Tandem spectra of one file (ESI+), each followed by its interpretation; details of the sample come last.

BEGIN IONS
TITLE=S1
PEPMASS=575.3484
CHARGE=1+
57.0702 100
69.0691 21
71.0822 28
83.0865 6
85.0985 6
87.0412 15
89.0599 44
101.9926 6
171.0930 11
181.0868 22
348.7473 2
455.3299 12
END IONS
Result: Composition C26H55O11S+; not identified further. This ion alone may not settle the call. (p = 0.94). It comes off at 26.1 min.
Annotated peaks: 57.0702 C4H9+; 69.0691 C5H9+; 83.0865 C6H11+; 89.0599 C4H9O2+

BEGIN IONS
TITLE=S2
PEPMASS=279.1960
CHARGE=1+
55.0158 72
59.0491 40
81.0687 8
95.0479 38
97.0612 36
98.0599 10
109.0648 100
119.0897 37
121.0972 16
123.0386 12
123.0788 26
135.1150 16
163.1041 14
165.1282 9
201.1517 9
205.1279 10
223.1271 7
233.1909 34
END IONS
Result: Composition C17H27O3+; not identified further. (p = 0.97). It comes off at 25.5 min.
Annotated peaks: 55.0158 C3H3O+; 59.0491 C3H7O+; 81.0687 C6H9+; 95.0479 C6H7O+; 109.0648 C7H9O+; 123.0788 C8H11O+; 135.1150 C10H15+; 165.1282 C11H17O+; 233.1909 C16H25O+ loss of CH2O2

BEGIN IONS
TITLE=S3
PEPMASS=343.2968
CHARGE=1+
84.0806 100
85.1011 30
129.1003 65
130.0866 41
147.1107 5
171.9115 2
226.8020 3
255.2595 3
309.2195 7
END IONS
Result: Composition C19H39N2O3+; not identified further. Likely class: Carboxylic acids and derivatives. (p = 1.00). It comes off at 24.9 min.
Annotated peaks: 84.0806 C5H10N+; 85.1011 C6H13+; 129.1003 C6H13N2O+; 130.0866 C6H12NO2+; 147.1107 C6H15N2O2+

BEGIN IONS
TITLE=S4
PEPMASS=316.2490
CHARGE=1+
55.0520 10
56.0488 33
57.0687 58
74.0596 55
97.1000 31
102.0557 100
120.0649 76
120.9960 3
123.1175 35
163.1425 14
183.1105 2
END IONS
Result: Composition C17H34NO4+; not identified further. Likely class: Carboxylic acids and derivatives. (p = 1.00). It comes off at 26.2 min.
Annotated peaks: 56.0488 C3H6N+; 57.0687 C4H9+; 74.0596 C3H8NO+; 97.1000 C7H13+; 102.0557 C4H8NO2+; 120.0649 C4H10NO3+; 123.1175 C9H15+

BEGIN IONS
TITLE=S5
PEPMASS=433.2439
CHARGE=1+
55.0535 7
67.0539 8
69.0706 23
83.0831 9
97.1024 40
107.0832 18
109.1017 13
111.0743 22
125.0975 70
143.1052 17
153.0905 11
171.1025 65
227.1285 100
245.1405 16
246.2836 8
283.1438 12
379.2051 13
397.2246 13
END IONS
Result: Tentative composition C21H37O9+. It comes off at 22.0 min.
Annotated peaks: 55.0535 C4H7+; 67.0539 C5H7+; 69.0706 C5H9+; 97.1024 C7H13+; 109.1017 C8H13+; 125.0975 C8H13O+; 143.1052 C8H15O2+; 153.0905 C9H13O2+; 171.1025 C9H15O3+; 227.1285 C12H19O4+; 245.1405 C12H21O5+; 397.2246 C21H33O7+ loss of 2 H2O

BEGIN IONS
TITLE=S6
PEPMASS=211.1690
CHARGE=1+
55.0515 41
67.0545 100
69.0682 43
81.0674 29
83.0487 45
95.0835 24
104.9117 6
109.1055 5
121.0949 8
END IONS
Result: Composition C13H23O2+; not identified further. (p = 1.00). It comes off at 22.0 min.
Annotated peaks: 67.0545 C5H7+; 69.0682 C5H9+; 83.0487 C5H7O+; 95.0835 C7H11+

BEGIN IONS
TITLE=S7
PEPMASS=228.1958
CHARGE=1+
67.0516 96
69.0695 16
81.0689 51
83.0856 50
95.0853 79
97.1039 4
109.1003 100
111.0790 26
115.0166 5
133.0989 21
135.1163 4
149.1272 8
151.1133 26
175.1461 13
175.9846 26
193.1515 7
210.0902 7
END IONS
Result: Composition C13H26NO2+; not identified further. (p = 1.00). It comes off at 21.9 min.
Annotated peaks: 69.0695 C5H9+; 81.0689 C6H9+; 83.0856 C6H11+; 95.0853 C7H11+; 109.1003 C8H13+; 111.0790 C7H11O+; 133.0989 C10H13+ loss of C3H13NO2; 135.1163 C10H15+ loss of C3H11NO2; 151.1133 C10H15O+ loss of C3H11NO; 175.1461 C13H19+ loss of 2 H2O + NH3

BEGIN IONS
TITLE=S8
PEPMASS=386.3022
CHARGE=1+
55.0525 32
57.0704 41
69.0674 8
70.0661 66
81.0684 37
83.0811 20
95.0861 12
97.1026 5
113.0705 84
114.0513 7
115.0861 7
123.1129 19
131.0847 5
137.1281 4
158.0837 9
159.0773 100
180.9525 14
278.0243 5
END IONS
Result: C20H39N3O4, [M+H]+: Citrulline-C14:0 or an isomer (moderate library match). OC(=O)C(CCCNC(N)=O)NC(=O)CCCCCCCCCCCCC Branching and double-bond position are not determined by this spectrum. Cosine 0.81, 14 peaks. It comes off at 25.9 min.
Annotated peaks: 55.0525 C4H7+; 57.0704 C4H9+; 70.0661 C4H8N+; 81.0684 C6H9+; 95.0861 C7H11+; 97.1026 C7H13+; 113.0705 C5H9N2O+; 115.0861 C5H11N2O+; 159.0773 C6H11N2O3+

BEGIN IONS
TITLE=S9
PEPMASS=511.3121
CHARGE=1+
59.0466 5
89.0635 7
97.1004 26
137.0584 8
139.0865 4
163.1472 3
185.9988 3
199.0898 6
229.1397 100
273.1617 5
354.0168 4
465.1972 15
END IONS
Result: Unknown. It comes off at 19.8 min.

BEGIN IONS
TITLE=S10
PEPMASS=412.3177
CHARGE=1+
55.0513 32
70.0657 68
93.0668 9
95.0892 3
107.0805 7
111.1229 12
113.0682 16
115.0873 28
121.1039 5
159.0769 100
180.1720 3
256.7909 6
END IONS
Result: Composition C22H42N3O4+; not identified further. Likely class: Carboxylic acids and derivatives. (p = 0.98). It comes off at 26.3 min.
Annotated peaks: 70.0657 C4H8N+; 93.0668 C2H9N2O2+; 107.0805 C3H11N2O2+; 115.0873 C5H11N2O+; 159.0769 C6H11N2O3+

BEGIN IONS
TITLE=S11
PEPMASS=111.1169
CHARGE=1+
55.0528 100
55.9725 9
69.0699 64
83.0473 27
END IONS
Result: Composition C8H15+; not identified further. Possibly formed in the source. (p = 1.00). It comes off at 24.9 min.
Annotated peaks: 55.0528 C4H7+ loss of C4H8; 69.0699 C5H9+ loss of C3H6

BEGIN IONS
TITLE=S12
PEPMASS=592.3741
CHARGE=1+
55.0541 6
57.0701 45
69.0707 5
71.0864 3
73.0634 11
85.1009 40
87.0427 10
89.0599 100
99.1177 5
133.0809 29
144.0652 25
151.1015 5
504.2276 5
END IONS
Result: Composition C26H58NO11S+; not identified further. Likely class: Organic sulfuric acids and derivatives. (p = 0.98). It comes off at 26.1 min.
Annotated peaks: 55.0541 C4H7+; 57.0701 C4H9+; 69.0707 C5H9+; 73.0634 C4H9O+; 85.1009 C6H13+; 87.0427 C4H7O2+; 89.0599 C4H9O2+; 99.1177 C7H15+

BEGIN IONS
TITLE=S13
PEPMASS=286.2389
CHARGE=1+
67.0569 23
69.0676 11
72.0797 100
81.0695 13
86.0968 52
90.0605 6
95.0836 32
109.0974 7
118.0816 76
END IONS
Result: C16H32NO3+; most likely C16H31NO3 as [M+H]+. No structure assigned. Likely class: Carboxylic acids and derivatives. (p = 0.90). It comes off at 26.3 min.
Annotated peaks: 72.0797 C4H10N+; 81.0695 C6H9+; 86.0968 C5H12N+; 95.0836 C7H11+

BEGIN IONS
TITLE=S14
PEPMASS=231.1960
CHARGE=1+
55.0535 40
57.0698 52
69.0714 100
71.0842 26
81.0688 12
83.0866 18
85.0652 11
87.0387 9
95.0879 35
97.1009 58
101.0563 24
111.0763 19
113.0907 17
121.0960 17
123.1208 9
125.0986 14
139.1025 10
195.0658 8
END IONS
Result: C13H27O3+; most likely C13H26O3 as [M+H]+. No structure assigned. (p = 0.93). It comes off at 26.0 min.
Chance of each structure for C13H26O3 [M+H]+: 3-Hydroxytridecanoic acid, CCCCCCCCCCC(O)CC(=O)O: 10%; 13-Hydroxytridecanoic acid, O=C(O)CCCCCCCCCCCCO: 7%; 8-hydroxytridecanoic acid, CCCCCC(O)CCCCCCC(=O)O: 4%; 7-hydroxytridecanoic acid, CCCCCCC(O)CCCCCC(=O)O: 3%; none of these: 76%
Annotated peaks: 55.0535 C4H7+; 57.0698 C4H9+; 69.0714 C5H9+; 71.0842 C5H11+; 81.0688 C6H9+; 83.0866 C6H11+; 85.0652 C5H9O+; 97.1009 C7H13+

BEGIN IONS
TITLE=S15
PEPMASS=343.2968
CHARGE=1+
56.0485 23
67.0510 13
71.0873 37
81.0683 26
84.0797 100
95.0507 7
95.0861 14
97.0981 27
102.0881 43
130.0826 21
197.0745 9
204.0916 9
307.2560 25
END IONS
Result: Composition C19H39N2O3+; not identified further. Likely class: Carboxylic acids and derivatives. (p = 0.99). It comes off at 25.1 min.
Annotated peaks: 56.0485 C3H6N+; 71.0873 C5H11+; 81.0683 C6H9+; 84.0797 C5H10N+; 95.0507 C6H7O+; 95.0861 C7H11+

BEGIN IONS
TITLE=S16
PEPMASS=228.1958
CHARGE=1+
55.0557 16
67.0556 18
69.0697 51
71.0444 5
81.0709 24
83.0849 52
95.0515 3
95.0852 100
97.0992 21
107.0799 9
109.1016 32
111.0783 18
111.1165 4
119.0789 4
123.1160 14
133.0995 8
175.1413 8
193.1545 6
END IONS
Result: Composition C13H26NO2+; not identified further. (p = 1.00). It comes off at 22.1 min.
Annotated peaks: 55.0557 C4H7+; 67.0556 C5H7+; 69.0697 C5H9+; 81.0709 C6H9+; 83.0849 C6H11+; 95.0852 C7H11+; 97.0992 C7H13+; 109.1016 C8H13+; 111.0783 C7H11O+; 123.1160 C9H15+; 133.0995 C10H13+ loss of C3H13NO2

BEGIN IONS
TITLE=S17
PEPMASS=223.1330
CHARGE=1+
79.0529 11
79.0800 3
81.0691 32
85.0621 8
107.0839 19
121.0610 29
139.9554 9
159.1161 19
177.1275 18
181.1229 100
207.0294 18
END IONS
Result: Composition C13H19O3+; not identified further. (p = 0.91). It comes off at 21.7 min.
Annotated peaks: 79.0529 C6H7+; 81.0691 C6H9+; 107.0839 C8H11+; 159.1161 C12H15+ loss of CH2O2 + H2O; 177.1275 C12H17O+ loss of CH2O2; 181.1229 C11H17O2+ loss of C2H2O

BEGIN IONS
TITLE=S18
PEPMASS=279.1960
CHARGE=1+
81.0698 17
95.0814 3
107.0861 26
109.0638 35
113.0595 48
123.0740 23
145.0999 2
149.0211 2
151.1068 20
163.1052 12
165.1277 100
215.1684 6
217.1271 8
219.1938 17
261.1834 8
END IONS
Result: Tentative composition C17H27O3+. (p = 0.82). It comes off at 25.7 min.
Annotated peaks: 81.0698 C6H9+; 107.0861 C8H11+; 109.0638 C7H9O+; 113.0595 C6H9O2+; 165.1277 C11H17O+; 261.1834 C17H25O2+ loss of H2O

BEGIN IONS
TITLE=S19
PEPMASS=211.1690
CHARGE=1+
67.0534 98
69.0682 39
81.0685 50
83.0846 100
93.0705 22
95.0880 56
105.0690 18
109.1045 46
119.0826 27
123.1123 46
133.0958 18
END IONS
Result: Composition C13H23O2+; not identified further. (p = 1.00). It comes off at 22.4 min.
Annotated peaks: 67.0534 C5H7+; 69.0682 C5H9+; 81.0685 C6H9+; 83.0846 C6H11+; 93.0705 C7H9+; 105.0690 C8H9+

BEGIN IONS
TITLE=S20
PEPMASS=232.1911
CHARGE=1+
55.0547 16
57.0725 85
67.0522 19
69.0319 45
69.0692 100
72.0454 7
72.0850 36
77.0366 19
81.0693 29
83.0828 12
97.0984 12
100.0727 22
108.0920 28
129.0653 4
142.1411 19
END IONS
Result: Composition C12H26NO3+; not identified further. (p = 0.98). It comes off at 20.2 min.
Annotated peaks: 55.0547 C4H7+; 67.0522 C5H7+; 69.0319 C4H5O+; 69.0692 C5H9+; 72.0454 C3H6NO+; 77.0366 C6H5+; 81.0693 C6H9+

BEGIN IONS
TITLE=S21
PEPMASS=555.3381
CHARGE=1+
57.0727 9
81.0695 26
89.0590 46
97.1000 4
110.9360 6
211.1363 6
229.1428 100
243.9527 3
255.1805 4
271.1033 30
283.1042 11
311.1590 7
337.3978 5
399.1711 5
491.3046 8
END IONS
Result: Unassigned. It comes off at 20.2 min.

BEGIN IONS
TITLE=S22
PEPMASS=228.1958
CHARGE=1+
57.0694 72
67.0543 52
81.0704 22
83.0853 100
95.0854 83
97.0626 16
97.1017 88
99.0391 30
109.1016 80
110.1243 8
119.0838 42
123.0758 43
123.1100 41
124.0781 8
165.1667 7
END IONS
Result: Composition C13H26NO2+; not identified further. (p = 0.97). It comes off at 21.9 min.
Annotated peaks: 57.0694 C4H9+; 67.0543 C5H7+; 81.0704 C6H9+; 83.0853 C6H11+; 95.0854 C7H11+; 97.1017 C7H13+; 109.1016 C8H13+; 119.0838 C9H11+

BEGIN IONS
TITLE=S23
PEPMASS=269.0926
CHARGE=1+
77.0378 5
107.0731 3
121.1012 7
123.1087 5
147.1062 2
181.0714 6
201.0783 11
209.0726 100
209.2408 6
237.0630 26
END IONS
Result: C15H13N2O3+; most likely C15H12N2O3 as [M+H]+. No structure assigned. (p = 0.90). It comes off at 23.6 min.
Annotated peaks: 77.0378 C6H5+; 209.0726 C13H9N2O+ loss of C2H4O2; 237.0630 C14H9N2O2+ loss of CH4O

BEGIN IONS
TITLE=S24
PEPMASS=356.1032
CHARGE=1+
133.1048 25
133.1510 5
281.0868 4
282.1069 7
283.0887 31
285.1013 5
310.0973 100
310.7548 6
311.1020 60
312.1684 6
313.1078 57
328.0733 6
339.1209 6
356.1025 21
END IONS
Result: Formula only (level 4): C16H16F3N3OS, [M+H]+. It comes off at 21.7 min.
Annotated peaks: 281.0868 C14H12F3N2O+ loss of C2H5NS; 311.1020 C15H17F2N2OS+ loss of CFN; 328.0733 C14H13F3N3OS+ loss of C2H4; 356.1025 precursor

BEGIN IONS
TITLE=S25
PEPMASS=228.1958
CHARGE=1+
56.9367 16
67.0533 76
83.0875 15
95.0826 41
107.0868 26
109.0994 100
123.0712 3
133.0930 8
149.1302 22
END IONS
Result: Composition C13H26NO2+; not identified further. (p = 1.00). It comes off at 22.7 min.
Annotated peaks: 67.0533 C5H7+; 107.0868 C8H11+; 109.0994 C8H13+; 149.1302 C11H17+ loss of C2H9NO2

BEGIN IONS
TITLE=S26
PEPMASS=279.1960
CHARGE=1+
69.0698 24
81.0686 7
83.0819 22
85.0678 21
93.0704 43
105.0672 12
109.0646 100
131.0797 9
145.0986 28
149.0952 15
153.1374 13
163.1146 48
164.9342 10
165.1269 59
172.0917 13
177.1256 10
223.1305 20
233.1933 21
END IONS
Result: Composition C17H27O3+; not identified further. (p = 0.92). It comes off at 25.5 min.
Chance of each structure for C17H26O3 [M+H]+: CC(=O)OCC1=CC(=O)C(C(C)CCC=C(C)C)CC1: 9%; C=C1C(OC(C)=O)CC(C(C)CCC=C(C)C)C2OC12: 9%; CC(=O)OC1CC(C(C)CCC=C(C)C)C(=O)C=C1C (in silico): 3%; none of these: 79%
Annotated peaks: 69.0698 C5H9+; 81.0686 C6H9+; 93.0704 C7H9+; 109.0646 C7H9O+; 149.0952 C10H13O+; 165.1269 C11H17O+; 177.1256 C12H17O+; 223.1305 C13H19O3+ loss of C4H8

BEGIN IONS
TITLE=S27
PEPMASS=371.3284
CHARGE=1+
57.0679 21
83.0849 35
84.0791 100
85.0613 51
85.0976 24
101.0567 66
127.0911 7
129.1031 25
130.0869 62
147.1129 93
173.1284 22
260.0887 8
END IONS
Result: Composition C21H43N2O3+; not identified further. (p = 0.97). It comes off at 26.1 min.
Annotated peaks: 57.0679 C4H9+; 83.0849 C6H11+; 84.0791 C5H10N+; 129.1031 C6H13N2O+; 130.0869 C6H12NO2+; 147.1129 C6H15N2O2+; 173.1284 C8H17N2O2+

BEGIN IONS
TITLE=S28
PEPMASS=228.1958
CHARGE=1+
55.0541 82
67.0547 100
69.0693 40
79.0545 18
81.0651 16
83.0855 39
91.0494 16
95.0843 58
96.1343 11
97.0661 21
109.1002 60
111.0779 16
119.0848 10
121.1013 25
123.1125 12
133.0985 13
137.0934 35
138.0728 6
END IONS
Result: Composition C13H26NO2+; not identified further. (p = 1.00). It comes off at 22.5 min.
Annotated peaks: 55.0541 C4H7+; 67.0547 C5H7+; 69.0693 C5H9+; 79.0545 C6H7+; 83.0855 C6H11+; 95.0843 C7H11+; 97.0661 C6H9O+; 109.1002 C8H13+; 119.0848 C9H11+; 121.1013 C9H13+

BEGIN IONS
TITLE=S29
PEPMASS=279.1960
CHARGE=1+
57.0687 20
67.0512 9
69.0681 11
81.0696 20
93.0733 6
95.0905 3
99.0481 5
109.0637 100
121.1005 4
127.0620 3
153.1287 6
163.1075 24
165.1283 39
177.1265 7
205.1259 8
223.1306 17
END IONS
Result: Composition C17H27O3+; not identified further. (p = 0.99). It comes off at 25.3 min.
Annotated peaks: 57.0687 C4H9+; 69.0681 C5H9+; 81.0696 C6H9+; 109.0637 C7H9O+; 153.1287 C10H17O+; 165.1283 C11H17O+; 177.1265 C12H17O+; 223.1306 C13H19O3+ loss of C4H8

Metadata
Sample origin: Streptomyces sp.
Mass spectrometer: 6530A Q-TOF LC/MS
Study design: Extracts of environmental Streptomyces and Nocardia actinobacterial isolates from Mexico were profiled by LC-MS/MS for natural products discovery. The design is a survey of isolates without treatment groups.
Run details: strain: KL111A; latitude and longitude as deposited: 18.06 N, 89.48 W
Study: Mexican Actinobacterial Isolates
Tags: Streptomyces, Nocardia, Natural products
